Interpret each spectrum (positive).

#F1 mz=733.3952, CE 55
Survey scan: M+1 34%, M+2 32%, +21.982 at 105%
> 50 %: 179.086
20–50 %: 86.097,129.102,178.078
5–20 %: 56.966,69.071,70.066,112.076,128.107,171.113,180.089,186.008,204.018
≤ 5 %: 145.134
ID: Ion C44H53N4O6+, likely [2M+H]+ of C22H26N2O3; structure open. This ion alone may not settle the call. Confidence 0.92. RT 496 s.
Peaks: 69.071 = C5H9+; 70.066 = C4H8N+; 86.097 = C5H12N+; 112.076 = C6H10NO+; 128.107 = C7H14NO+; 129.102 = C6H13N2O+; 145.134 = C7H17N2O+; 171.113 = C8H15N2O2+; 178.078 = C14H10+•; 179.086 = C14H11+

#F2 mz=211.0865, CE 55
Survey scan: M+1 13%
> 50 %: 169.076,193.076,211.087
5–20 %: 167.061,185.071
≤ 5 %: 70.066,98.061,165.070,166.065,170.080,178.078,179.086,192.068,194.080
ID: Best structure, with high confidence: 1-acetyl beta carboline, CC(=O)c1nccc2c1[nH]c1ccccc12 (C13H10N2O, [M+H]+). Confidence 0.94. RT 496 s.
Peaks: 167.061 = C11H7N2+ (loss of C2H4O); 169.076 = C11H9N2+ (loss of C2H2O); 185.071 = C11H9N2O+ (loss of C2H2); 193.076 = C13H9N2+ (loss of H2O); 211.087 = C13H11N2O+ precursor
Structure candidates for C13H10N2O [M+H]+, most likely first: 1-acetyl beta carboline, CC(=O)c1nccc2c1[nH]c1ccccc12, p=0.94; something else, p=0.06

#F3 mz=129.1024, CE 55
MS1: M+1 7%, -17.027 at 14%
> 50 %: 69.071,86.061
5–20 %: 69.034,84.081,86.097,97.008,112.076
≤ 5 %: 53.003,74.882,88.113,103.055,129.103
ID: Composition C6H13N2O+; not identified further. Confidence 1.00. RT 497 s.
Peaks: 69.034 = C4H5O+ (loss of C2H8N2); 69.071 = C5H9+ (loss of CH4N2O); 84.081 = C5H10N+ (loss of CH3NO); 86.061 = C4H8NO+ (loss of C2H5N); 86.097 = C5H12N+ (loss of HNCO); 112.076 = C6H10NO+ (loss of NH3); 129.103 = C6H13N2O+ precursor

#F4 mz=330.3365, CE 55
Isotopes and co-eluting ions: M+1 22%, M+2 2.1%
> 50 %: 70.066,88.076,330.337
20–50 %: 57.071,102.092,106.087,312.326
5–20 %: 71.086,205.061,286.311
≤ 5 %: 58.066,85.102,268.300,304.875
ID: Composition C20H44NO2+; not identified further. Confidence 1.00. RT 498 s.
Peaks: 57.071 = C4H9+; 71.086 = C5H11+; 85.102 = C6H13+; 330.337 = C20H44NO2+ precursor

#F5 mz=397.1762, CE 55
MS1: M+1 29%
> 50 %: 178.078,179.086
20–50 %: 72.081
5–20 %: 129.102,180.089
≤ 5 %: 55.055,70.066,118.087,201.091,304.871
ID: Ion C22H25N2O5+, likely [M+H]+ of C22H24N2O5; structure open. Confidence 0.94. RT 499 s.
Peaks: 72.081 = C4H10N+; 118.087 = C5H12NO2+; 129.102 = C6H13N2O+; 178.078 = C14H10+•; 179.086 = C14H11+
Structure candidates for C22H24N2O5 [M+H]+, most likely first: CC(=O)NCCCC(NC(=O)OCC1c2ccccc2-c2ccccc21)C(=O)O, p=0.14; CC(=O)NC(CCCNC(=O)OCC1c2ccccc2-c2ccccc21)C(=O)O (in silico), p=0.05; something else, p=0.81

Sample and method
Sample origin: Bacteroides fragilis
Acquired on: Thermo Q-Exactive HF
Sample: strain: ATCC 25285; treatment: 13C-labelled inulin tracer; time: 24 h; material: microbial cells; method: Fmoc-derivatization-LC-HRMS
Data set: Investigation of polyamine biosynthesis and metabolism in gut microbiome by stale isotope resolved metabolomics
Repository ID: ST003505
